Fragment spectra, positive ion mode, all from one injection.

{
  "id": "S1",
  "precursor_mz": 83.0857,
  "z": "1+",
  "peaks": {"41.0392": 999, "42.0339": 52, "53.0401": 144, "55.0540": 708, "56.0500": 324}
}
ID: Composition C6H11+; not identified further.
Fragment ions: m/z 55.0540 C4H7+; m/z 41.0392 C3H5+

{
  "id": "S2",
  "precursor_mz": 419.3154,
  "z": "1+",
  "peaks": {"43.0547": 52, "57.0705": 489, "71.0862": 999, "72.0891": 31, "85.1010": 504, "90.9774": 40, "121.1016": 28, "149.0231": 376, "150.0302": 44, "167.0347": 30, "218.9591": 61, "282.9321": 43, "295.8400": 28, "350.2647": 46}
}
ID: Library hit: Bis(3,5,5-trimethylhexyl) phthalate; C26H42O4; [M+H]+; CC(CCOC(=O)c1ccccc1C(=O)OCCC(C)CC(C)(C)C)CC(C)(C)C. Could also be Maxacalcitol (C=C1C(=CC=C2CCCC3(C)C2CCC3C(C)OCCC(C)(C)O)CC(O)CC1O).
Fragment ions: m/z 167.0347 C8H7O4+; m/z 149.0231 C8H5O3+; m/z 85.1010 C6H13+; m/z 71.0862 C5H11+; m/z 57.0705 C4H9+; m/z 43.0547 C3H7+

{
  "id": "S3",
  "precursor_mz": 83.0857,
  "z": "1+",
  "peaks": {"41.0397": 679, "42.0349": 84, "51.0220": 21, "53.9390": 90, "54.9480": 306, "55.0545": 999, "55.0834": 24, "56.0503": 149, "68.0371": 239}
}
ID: Composition C6H11+; not identified further.
Fragment ions: m/z 55.0545 C4H7+; m/z 41.0397 C3H5+

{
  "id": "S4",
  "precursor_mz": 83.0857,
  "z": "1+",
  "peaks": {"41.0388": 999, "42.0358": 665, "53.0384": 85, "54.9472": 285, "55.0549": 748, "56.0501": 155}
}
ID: Composition C6H11+; not identified further.
Fragment ions: m/z 55.0549 C4H7+; m/z 53.0384 C4H5+; m/z 41.0388 C3H5+

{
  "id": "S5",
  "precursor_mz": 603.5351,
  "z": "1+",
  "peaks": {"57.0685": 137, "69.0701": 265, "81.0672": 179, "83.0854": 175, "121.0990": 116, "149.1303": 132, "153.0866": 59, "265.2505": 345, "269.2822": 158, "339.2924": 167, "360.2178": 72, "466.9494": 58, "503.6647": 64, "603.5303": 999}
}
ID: Composition C39H71O4+; not identified further.
Fragment ions: m/z 603.5303 C39H71O4+ (precursor); m/z 269.2822 C18H37O+; m/z 265.2505 C18H33O+; m/z 83.0854 C6H11+; m/z 69.0701 C5H9+; m/z 57.0685 C4H9+

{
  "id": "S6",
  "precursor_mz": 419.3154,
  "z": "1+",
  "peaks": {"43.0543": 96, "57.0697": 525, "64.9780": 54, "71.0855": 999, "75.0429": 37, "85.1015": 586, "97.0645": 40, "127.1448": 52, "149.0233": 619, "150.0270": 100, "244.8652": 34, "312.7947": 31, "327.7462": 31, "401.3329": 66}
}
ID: Putatively Bis(3,5,5-trimethylhexyl) phthalate (C26H42O4, [M+H]+): CC(CCOC(=O)c1ccccc1C(=O)OCCC(C)CC(C)(C)C)CC(C)(C)C Isomers are not excluded.
Fragment ions: m/z 149.0233 C8H5O3+; m/z 85.1015 C6H13+; m/z 71.0855 C5H11+; m/z 57.0697 C4H9+; m/z 43.0543 C3H7+

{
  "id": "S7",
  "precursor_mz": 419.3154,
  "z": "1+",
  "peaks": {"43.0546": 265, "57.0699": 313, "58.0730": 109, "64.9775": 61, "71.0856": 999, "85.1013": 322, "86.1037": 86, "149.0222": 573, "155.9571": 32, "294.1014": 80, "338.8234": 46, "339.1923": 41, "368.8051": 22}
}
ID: C26H42O4, seen as [M+H]+. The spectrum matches Bis(3,5,5-trimethylhexyl) phthalate, CC(C)(C)CC(C)CCOC(=O)c1ccccc1C(=O)OCCC(C)CC(C)(C)C (MSI level 2). No standard was run, so an isomer is possible.
Fragment ions: m/z 149.0222 C8H5O3+; m/z 85.1013 C6H13+; m/z 71.0856 C5H11+; m/z 57.0699 C4H9+; m/z 43.0546 C3H7+

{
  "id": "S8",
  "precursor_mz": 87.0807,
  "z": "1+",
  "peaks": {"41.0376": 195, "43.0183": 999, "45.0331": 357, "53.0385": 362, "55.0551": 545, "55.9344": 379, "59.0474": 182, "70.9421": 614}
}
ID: C5H11O+; most likely C5H10O as [M+H]+. No structure assigned. Class: Organooxygen compounds.
Ranked candidates for C5H10O [M+H]+: 2-Pentanone, CCCC(C)=O (16%); Isovaleraldehyde, CC(C)CC=O (4%); 2-penten-1-ol, CCC=CCO (3%); something else (77%)
Fragment ions: m/z 55.0551 C4H7+; m/z 53.0385 C4H5+; m/z 45.0331 C2H5O+; m/z 43.0183 C2H3O+; m/z 41.0376 C3H5+

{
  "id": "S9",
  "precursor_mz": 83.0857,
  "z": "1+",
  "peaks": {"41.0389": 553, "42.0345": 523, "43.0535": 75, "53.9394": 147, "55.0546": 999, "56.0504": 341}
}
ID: Composition C6H11+; not identified further. May be an in-source fragment.
Fragment ions: m/z 55.0546 C4H7+; m/z 43.0535 C3H7+; m/z 41.0389 C3H5+

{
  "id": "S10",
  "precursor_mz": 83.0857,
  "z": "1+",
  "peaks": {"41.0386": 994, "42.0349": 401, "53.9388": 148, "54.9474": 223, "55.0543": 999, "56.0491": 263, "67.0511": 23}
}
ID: Composition C6H11+; not identified further.
Fragment ions: m/z 55.0543 C4H7+; m/z 41.0386 C3H5+

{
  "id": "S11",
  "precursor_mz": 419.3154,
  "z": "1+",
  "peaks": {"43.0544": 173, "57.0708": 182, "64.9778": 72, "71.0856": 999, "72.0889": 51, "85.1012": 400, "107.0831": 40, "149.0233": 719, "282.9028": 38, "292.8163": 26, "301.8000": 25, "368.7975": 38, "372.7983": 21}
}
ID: Putatively Bis(3,5,5-trimethylhexyl) phthalate (C26H42O4, [M+H]+): CC(CCOC(=O)c1ccccc1C(=O)OCCC(C)CC(C)(C)C)CC(C)(C)C Isomers are not excluded.
Fragment ions: m/z 149.0233 C8H5O3+; m/z 85.1012 C6H13+; m/z 71.0856 C5H11+; m/z 57.0708 C4H9+; m/z 43.0544 C3H7+

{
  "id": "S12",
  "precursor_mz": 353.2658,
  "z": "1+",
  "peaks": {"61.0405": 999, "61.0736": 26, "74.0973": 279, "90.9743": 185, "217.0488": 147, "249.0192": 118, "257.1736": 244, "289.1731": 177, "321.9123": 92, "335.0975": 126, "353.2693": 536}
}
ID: No confident match or formula.

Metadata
Organism or sample type: Homo sapiens
MS platform: 6545 Q-TOF LC/MS
Project: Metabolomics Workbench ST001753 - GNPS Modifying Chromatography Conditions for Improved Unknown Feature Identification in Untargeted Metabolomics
